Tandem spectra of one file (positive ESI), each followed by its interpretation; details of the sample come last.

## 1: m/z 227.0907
73.0288 [18] = C3H5O2+
93.0700 [17] = C7H9+
95.0858 [15] = C7H11+
107.0852 [13] = C8H11+
109.1012 [17] = C8H13+
114.0911 [21]
121.1013 [15] = C9H13+
123.0802 [38] = C8H11O+
133.1011 [22]
140.0466 [45] = C7H8O3+•
149.1328 [8]
151.0389 [24] = C8H7O3+ loss of C3H8O2
151.1116 [19]
155.0700 [67] = C8H11O3+ loss of C3H4O2
163.9397 [13]
167.0695 [28] = C9H11O3+ loss of C2H4O2
174.0256 [13]
177.0547 [16] = C10H9O3+ loss of CH6O2
181.0490 [100] = C9H9O4+ loss of C2H6O
183.0302 [28]
209.0806 [25] = C11H13O4+ loss of H2O
209.1526 [16]
-> Likely formula C11H14O5 ([M+H]+, ion C11H15O5+). Confidence 0.99. Retention 446 s.
Ranked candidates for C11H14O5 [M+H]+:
- 41% COc1cc(C(=O)CCO)cc(OC)c1O
- 13% 3-hydroxy-1-(2-hydroxy-4,5-dimethoxyphenyl)propan-1-one, COc1cc(O)c(C(=O)CCO)cc1OC
- 11% 3-hydroxy-1-(3-hydroxy-4,5-dimethoxyphenyl)propan-1-one, COc1cc(C(=O)CCO)cc(O)c1OC
- 4% 3-hydroxy-1-(2-hydroxy-4,6-dimethoxyphenyl)propan-1-one, COc1cc(O)c(C(=O)CCO)c(OC)c1
- 31% none of these

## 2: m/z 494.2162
70.0657 [2]
71.0496 [10] = C4H7O+
72.0813 [2]
84.0449 [2]
85.0651 [12] = C5H9O+
86.0969 [6] = C5H12N+
91.0549 [2]
109.1011 [3]
116.0164 [21] = C4H6NOS+
129.0653 [2]
130.0501 [3]
133.1009 [23] = C10H13+
144.0109 [27] = C5H6NO2S+
145.0601 [2]
151.1114 [27] = C10H15O+
162.0214 [100] = C5H8NO3S+
169.1218 [34] = C10H17O2+
227.1085 [10] = C10H17N3OS+•
244.1353 [5] = C12H22NO2S+
245.1198 [24] = C12H21O3S+
419.1816 [11]
-> Likely formula C20H35N3O9S ([M+H]+, ion C20H36N3O9S+). Confidence 0.91. Retention 449 s.
Ranked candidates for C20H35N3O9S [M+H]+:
- 18% NC(CCC(=O)NC(CSC(CCCCCCCO)CC(=O)O)C(=O)NCC(=O)O)C(=O)O (in silico)
- 82% none of these

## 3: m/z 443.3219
70.0657 [12] = C4H8N+
72.0813 [70] = C4H10N+
84.0451 [3]
84.0811 [3]
86.0968 [65] = C5H12N+
87.0999 [2]
94.8694 [3]
120.0812 [11] = C8H10N+
129.1023 [5] = C6H13N2O+
132.1021 [4] = C6H14NO2+
138.8552 [3]
185.1644 [100] = C10H21N2O+
186.1687 [6]
203.8806 [2]
213.1591 [34] = C11H21N2O2+
231.1706 [22] = C11H23N2O3+
260.9370 [3]
282.7112 [4]
323.1164 [3]
-> Likely formula C22H42N4O5 ([M+H]+, ion C22H43N4O5+). Confidence 0.96. Retention 450 s.

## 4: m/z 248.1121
69.0705 [20] = C5H9+
86.0968 [36] = C5H12N+
98.0239 [32] = C4H4NO2+
110.0234 [4] = C5H4NO2+
114.0914 [26] = C6H12NO+
116.0342 [62] = C4H6NO3+
118.0779 [6]
128.0343 [3]
134.0444 [50] = C4H8NO4+
156.1014 [6] = C8H14NO2+ loss of C2H4O4
161.0960 [21]
166.0857 [43] = C9H12NO2+ loss of CH6O4
184.0964 [77] = C9H14NO3+ loss of CH2O2 + H2O
202.1068 [100] = C9H16NO4+ loss of CH2O2
224.9266 [6]
229.1242 [3]
-> Likely formula C10H17NO6 ([M+H]+, ion C10H18NO6+). Confidence 0.98. Retention 447 s.
Ranked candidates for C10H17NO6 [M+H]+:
- 16% CCC(C)C(NC(=O)C(O)CC(=O)O)C(=O)O (in silico)
- 5% CCC(C)C(NC(=O)CC(O)C(=O)O)C(=O)O
- 79% none of these

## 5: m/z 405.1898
107.0489 [5] = C7H7O+
123.0802 [2]
131.0488 [5] = C9H7O+
133.0644 [3]
137.0594 [3]
145.0646 [3]
147.0434 [3]
151.0749 [4]
161.0593 [10] = C10H9O2+
163.0749 [17] = C10H11O2+
167.0699 [100] = C9H11O3+
168.0733 [8]
179.0699 [5] = C10H11O3+
181.0852 [5] = C10H13O3+
193.0854 [24] = C11H13O3+
194.0893 [2]
219.1008 [3]
237.1124 [2]
-> The ion is C22H29O7+. Confidence 1.00. Retention 462 s.

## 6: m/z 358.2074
72.0813 [35] = C4H10N+
86.0967 [4] = C5H12N+
97.0762 [6] = C5H9N2+
114.1026 [100] = C5H12N3+
115.0865 [5] = C5H11N2O+
115.1059 [3]
172.0959 [3]
200.0912 [38] = C9H14NO4+
201.0947 [3]
244.2124 [6] = C11H26N5O+
298.1768 [3] = C14H24N3O4+ loss of CH4N2O
299.1590 [15] = C14H23N2O5+ loss of CH5N3
316.1852 [5] = C14H26N3O5+ loss of CH2N2
330.2122 [11] = C14H28N5O4+ loss of CO
341.1808 [5] = C15H25N4O5+ loss of NH3
358.2068 [91] = precursor
-> C15H27N5O5, seen as [M+H]+. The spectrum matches 3-[[(2S)-1-(4-carbamimidamidobutylamino)-4-methyl-1-oxopentan-2-yl]carbamoyl]oxirane-2-carboxylic acid, CC(C)CC(N=C(O)C1OC1C(=O)O)C(O)=NCCCCNC(=N)N (MSI level 2). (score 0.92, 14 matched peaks). Retention 203 s.

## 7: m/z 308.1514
67.0548 [16] = C5H7+
71.0496 [52] = C4H7O+
81.0703 [6] = C6H9+
85.0651 [73] = C5H9O+
86.0966 [6] = C5H12N+
91.0546 [11] = C7H7+
93.0699 [3]
107.0855 [15] = C8H11+
109.1013 [18] = C8H13+
114.9241 [3]
122.0263 [4]
123.1166 [5] = C9H15+
133.1009 [87] = C10H13+
134.1043 [5]
139.1116 [3]
151.1112 [73] = C10H15O+
152.1144 [4]
169.1217 [100] = C10H17O2+
170.1253 [4]
231.1242 [3]
290.8893 [3]
291.1250 [3]
-> The ion is C13H26NO5S+. Confidence 0.98. Retention 438 s.

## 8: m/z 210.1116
59.0498 [2]
95.0861 [2]
105.0337 [7] = C7H5O+
107.0491 [100] = C7H7O+
108.0526 [2]
111.0077 [11] = C5H3O3+ loss of C6H13N
129.0179 [45]
133.0644 [40] = C9H9O+ loss of C2H7NO2
139.0022 [20]
147.0284 [6]
149.0592 [11] = C9H9O2+ loss of C2H7NO
150.0913 [6] = C9H12NO+ loss of C2H4O2
157.0125 [13]
168.1014 [25] = C9H14NO2+ loss of C2H2O
192.1011 [32] = C11H14NO2+ loss of H2O
210.1126 [6] = precursor
-> The ion is C11H16NO3+. Confidence 0.99. Retention 224 s.

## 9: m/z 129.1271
55.0549 [75] = C4H7+ loss of C4H10O
57.0704 [7] = C4H9+ loss of C4H8O
59.0497 [7] = C3H7O+ loss of C5H10
67.0548 [8] = C5H7+ loss of C3H10O
68.9976 [9]
69.0340 [7]
69.0704 [100] = C5H9+ loss of C3H8O
70.9423 [9]
71.0496 [66] = C4H7O+ loss of C4H10
73.0652 [26] = C4H9O+ loss of C4H8
83.0493 [18]
83.0859 [78] = C6H11+ loss of C2H6O
84.0448 [10]
84.0812 [7]
85.0284 [7]
88.0760 [35]
93.0698 [7]
101.0599 [10]
111.0440 [8]
111.0800 [46]
111.1170 [8] = C8H15+ loss of H2O
111.9683 [7]
-> Likely formula C8H16O ([M+H]+, ion C8H17O+). Confidence 0.94. Retention 292 s.
Ranked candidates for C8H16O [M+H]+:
- 10% 1-Octen-3-ol, C=CC(O)CCCCC
- 3% 3,4-dimethylhexanal, CCC(C)C(C)CC=O
- 87% none of these

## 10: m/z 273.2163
69.0704 [6] = C5H9+
86.0968 [100] = C5H12N+
87.1000 [3]
160.1326 [49] = C8H18NO2+
161.1362 [2]
175.1121 [2]
214.9165 [2]
232.9271 [3]
-> Likely formula C14H28N2O3 ([M+H]+, ion C14H29N2O3+). Class: Carboxylic acids and derivatives. Confidence 0.99. Retention 453 s.

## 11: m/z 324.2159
57.0703 [8] = C4H9+
72.0812 [12] = C4H10N+
73.0291 [5] = C3H5O2+
79.0627 [5]
86.0968 [14] = C5H12N+
129.1024 [6]
136.0753 [7] = C8H10NO+
145.0082 [6]
149.0231 [100] = C8H5O3+
179.0669 [7]
181.0499 [14] = C9H9O4+
185.0597 [13]
202.0429 [6]
219.0981 [7]
222.1301 [6]
243.1016 [13]
263.1265 [7]
294.1248 [10]
319.1650 [6]
319.3745 [8]
-> The ion is C18H30NO4+. Class: Benzene and substituted derivatives. Confidence 0.99. Retention 453 s.

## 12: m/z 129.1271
55.0184 [10]
55.0549 [57] = C4H7+ loss of C4H10O
57.0704 [6] = C4H9+ loss of C4H8O
59.0498 [18] = C3H7O+ loss of C5H10
68.9975 [10]
69.0338 [12]
69.0704 [100] = C5H9+ loss of C3H8O
70.9422 [5]
71.0495 [44] = C4H7O+ loss of C4H10
73.0653 [20] = C4H9O+ loss of C4H8
83.0493 [16]
83.0859 [61] = C6H11+ loss of C2H6O
84.0447 [13]
84.0810 [6]
88.0759 [31]
88.1123 [5]
93.0702 [5]
101.0597 [13]
111.0439 [12]
111.0804 [38]
111.1169 [15] = C8H15+ loss of H2O
112.0756 [4]
-> Likely formula C8H16O ([M+H]+, ion C8H17O+). Confidence 0.94. Retention 334 s.
Ranked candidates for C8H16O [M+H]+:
- 11% 1-Octen-3-ol, C=CC(O)CCCCC
- 3% 3,4-dimethylhexanal, CCC(C)C(C)CC=O
- 86% none of these

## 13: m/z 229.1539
83.0859 [9] = C6H11+
84.0447 [15] = C4H6NO+
89.0601 [2]
95.0857 [3]
100.1123 [100] = C6H14N+
109.1014 [2]
113.9639 [11]
114.0915 [6] = C6H12NO+
127.0321 [2]
130.0497 [28] = C5H8NO3+ loss of C6H13N
135.1010 [3]
141.0907 [3]
141.9586 [3]
149.0228 [11]
163.1329 [2]
167.0703 [8]
177.0550 [7]
183.1487 [22] = C10H19N2O+ loss of CH2O2
184.0647 [2]
205.0862 [3]
212.1275 [85] = C11H18NO3+ loss of NH3
229.1555 [38] = precursor
-> Likely formula C11H20N2O3 ([M+H]+, ion C11H21N2O3+). Confidence 0.96. Retention 236 s.
Ranked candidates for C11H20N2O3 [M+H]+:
- 49% 2-amino-5-(cyclohexylamino)-5-oxopentanoic acid, NC(CCC(=O)NC1CCCCC1)C(=O)O
- 51% none of these

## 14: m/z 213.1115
67.0161 [4]
69.0703 [7] = C5H9+
84.9601 [10]
89.0601 [6] = C4H9O2+
93.0702 [6] = C7H9+
95.0494 [5] = C6H7O+
95.0856 [15] = C7H11+
97.0651 [4] = C6H9O+
107.0493 [38] = C7H7O+
121.1015 [5] = C9H13+ loss of C2H4O4
135.0800 [19] = C9H11O+ loss of C2H6O3
139.0028 [5]
141.0000 [5]
148.8068 [5]
149.1331 [5]
157.0632 [5]
163.0748 [32] = C10H11O2+ loss of CH6O2
167.0699 [100] = C9H11O3+ loss of C2H6O
168.0735 [6]
195.1013 [30] = C11H15O3+ loss of H2O
195.1213 [8]
213.1111 [16] = precursor
-> The ion is C11H17O4+. Confidence 1.00. Retention 458 s.

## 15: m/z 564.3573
70.0655 [23]
72.0812 [5]
84.0811 [4]
86.0967 [21]
87.0444 [16] = C4H7O2+
89.0600 [100] = C4H9O2+
90.0213 [4]
110.0722 [3]
129.1021 [5]
133.0856 [45] = C6H13O3+
136.0748 [5]
136.8293 [3]
158.0798 [4]
177.1120 [5] = C8H17O4+
177.1367 [4]
271.0959 [6] = C16H15O4+
274.1697 [4]
553.7059 [5]
-> The ion is C24H54NO13+. Class: Organooxygen compounds. Confidence 1.00. Retention 445 s.

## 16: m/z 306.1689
69.0705 [11] = C5H9+
70.0739 [4]
111.1171 [12] = C8H15+
112.1206 [6]
189.0914 [5] = C12H13O2+
201.0918 [3]
203.1067 [12] = C13H15O2+
215.1073 [11] = C14H15O2+ loss of C3H9NO2
217.0861 [14] = C13H13O3+ loss of C4H11NO
221.1174 [3]
227.1058 [100] = C15H15O2+ loss of C2H9NO2
227.1263 [4] = C12H19O4+ loss of C5H5N
228.1100 [11]
229.1232 [15] = C15H17O2+ loss of C2H7NO2
243.1389 [15] = C16H19O2+ loss of CH5NO2
245.1166 [46] = C15H17O3+ loss of C2H7NO
246.1171 [4]
259.1316 [29] = C16H19O3+ loss of CH5NO
261.1490 [15] = C16H21O3+ loss of CH3NO
269.1120 [3]
271.1325 [13] = C17H19O3+ loss of H2O + NH3
288.1592 [13] = C17H22NO3+ loss of H2O
-> The ion is C17H24NO4+. Confidence 0.98. Retention 456 s.

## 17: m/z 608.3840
52.9087 [3]
63.9907 [3]
70.0656 [10]
72.0814 [6]
80.0175 [3]
86.0968 [23]
86.9033 [4]
87.0444 [20] = C4H7O2+
89.0600 [100] = C4H9O2+
110.0715 [4]
120.0809 [6]
129.1011 [4]
133.0859 [60] = C6H13O3+
137.0213 [4]
138.0545 [9]
140.8554 [4]
160.9296 [4]
171.0759 [5]
303.7198 [5]
376.3519 [5]
455.7159 [6]
-> The ion is C26H58NO14+. Confidence 1.00. Retention 449 s.

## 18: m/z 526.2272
70.0656 [13]
72.0813 [5]
86.0969 [9]
120.0805 [3]
120.1101 [2]
129.1016 [3]
136.0751 [2]
187.8591 [2]
198.0044 [3]
211.0748 [100] = C14H11O2+
212.0788 [5]
225.0915 [4]
251.1066 [15] = C17H15O2+
253.0852 [29] = C16H13O3+
257.0957 [5] = C19H13O+
265.1220 [9] = C18H17O2+
269.1160 [10] = C17H17O3+
275.1064 [19] = C19H15O2+
293.1154 [19]
294.1202 [3]
311.1263 [23]
467.8092 [3]
-> Likely formula C25H32O11 ([M+NH4]+, ion C25H36NO11+). Class: Diarylheptanoids. Confidence 0.94. Retention 448 s.

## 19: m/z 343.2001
83.0608 [41] = C4H7N2+
121.0647 [100] = C8H9O+
122.0678 [5]
135.0801 [4] = C9H11O+
147.0799 [3]
150.0912 [3]
162.0909 [3]
181.0490 [9]
204.1252 [18] = C12H16N2O+•
205.1329 [21] = C12H17N2O+
325.1896 [2]
343.2000 [23] = precursor
-> Likely formula C20H26N2O3 ([M+H]+, ion C20H27N2O3+). Confidence 0.87. Retention 460 s.

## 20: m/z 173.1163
67.0547 [66] = C5H7+
81.0702 [16] = C6H9+ loss of C3H8O3
83.0497 [13] = C5H7O+ loss of C4H10O2
93.0702 [15] = C7H9+ loss of C2H8O3
95.0856 [53] = C7H11+ loss of C2H6O3
97.0651 [15] = C6H9O+ loss of C3H8O2
100.1122 [13]
109.1011 [100] = C8H13+ loss of CH2O2 + H2O
111.0442 [14] = C6H7O2+ loss of C3H10O
111.9843 [13]
113.0597 [15] = C6H9O2+ loss of C3H8O
119.0843 [11]
122.0192 [18]
126.9717 [37]
131.9298 [12]
131.9507 [12]
132.0034 [52]
132.9579 [37]
139.1109 [11]
150.0138 [24]
155.0694 [20]
155.9746 [16]
-> Likely formula C9H16O3 ([M+H]+, ion C9H17O3+). Confidence 0.97. Retention 374 s.

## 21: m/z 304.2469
69.0704 [92] = C5H9+
83.0856 [4]
111.1168 [100] = C8H15+
112.1199 [2]
113.0600 [2]
137.0592 [23] = C8H9O2+
138.0625 [10]
199.1699 [3]
-> The ion is C16H34NO4+. Class: Carboxylic acids and derivatives. Confidence 1.00. Retention 402 s.

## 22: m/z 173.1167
57.0705 [13] = C4H9+
67.0548 [100] = C5H7+
81.0703 [21] = C6H9+ loss of C3H8O3
95.0858 [63] = C7H11+ loss of C2H6O3
97.0649 [43] = C6H9O+ loss of C3H8O2
99.0441 [13] = C5H7O2+ loss of C4H10O
100.1121 [23]
109.1012 [99] = C8H13+ loss of CH2O2 + H2O
111.0442 [24] = C6H7O2+ loss of C3H10O
111.9843 [14]
113.0597 [15] = C6H9O2+ loss of C3H8O
113.9407 [16]
122.0196 [17]
126.9720 [27]
131.9508 [51]
132.0035 [56]
132.9583 [47]
139.1120 [12]
150.0142 [15]
155.0704 [42]
155.1060 [25] = C9H15O2+ loss of H2O
155.9740 [26]
-> Likely formula C9H16O3 ([M+H]+, ion C9H17O3+). Confidence 0.96. Retention 352 s.

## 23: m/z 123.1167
55.9351 [11]
56.9654 [21]
67.0549 [33] = C5H7+ loss of C4H8
69.0340 [30]
70.0131 [10]
72.9156 [5]
73.9455 [5]
78.9977 [5]
79.0183 [40]
79.0547 [93] = C6H7+ loss of C3H8
81.0703 [100] = C6H9+ loss of C3H6
82.0736 [5]
86.9932 [23]
87.0447 [11]
88.0235 [29]
89.0602 [6]
95.0495 [28]
95.0859 [34] = C7H11+ loss of C2H4
96.0449 [5]
105.0035 [20]
105.0339 [9]
123.1166 [55] = precursor
-> The ion is C9H15+. May be an in-source fragment. Confidence 0.94. Retention 352 s.

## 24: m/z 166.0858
81.0703 [43] = C6H9+ loss of C3H3NO2
84.9601 [10]
85.9637 [8]
89.0601 [59]
93.0702 [68] = C7H9+ loss of C2H3NO2
95.0859 [31] = C7H11+ loss of C2HNO2
105.0701 [11] = C8H9+ loss of CH3NO2
107.0857 [100] = C8H11+ loss of CHNO2
109.0650 [31] = C7H9O+ loss of C2H3NO
109.1013 [51]
111.0441 [9] = C6H7O2+ loss of C3H5N
111.0806 [9] = C7H11O+ loss of C2HNO
123.0806 [22] = C8H11O+ loss of HNCO
123.1170 [69]
131.9510 [26]
133.0861 [9]
133.1012 [39]
141.0543 [10]
149.9617 [9]
150.0266 [12]
151.0965 [29]
151.1121 [27]
-> The ion is C9H12NO2+. Confidence 0.99. Retention 247 s.

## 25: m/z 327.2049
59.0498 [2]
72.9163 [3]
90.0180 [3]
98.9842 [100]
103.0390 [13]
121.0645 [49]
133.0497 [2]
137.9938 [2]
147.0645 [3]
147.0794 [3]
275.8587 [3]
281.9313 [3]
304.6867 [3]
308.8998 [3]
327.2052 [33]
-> Unknown. Retention 298 s.

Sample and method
Listed for the study as a whole: Bacteria, Fungi
Mass spectrometer: Q Exactive Plus
Study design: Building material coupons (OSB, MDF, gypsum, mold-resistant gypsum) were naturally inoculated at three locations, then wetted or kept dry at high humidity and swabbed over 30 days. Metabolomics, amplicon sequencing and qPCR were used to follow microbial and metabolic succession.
Material: building material coupon swab
Setting: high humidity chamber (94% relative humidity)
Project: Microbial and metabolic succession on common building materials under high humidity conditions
Keywords: metabolomics, built environment
Accession: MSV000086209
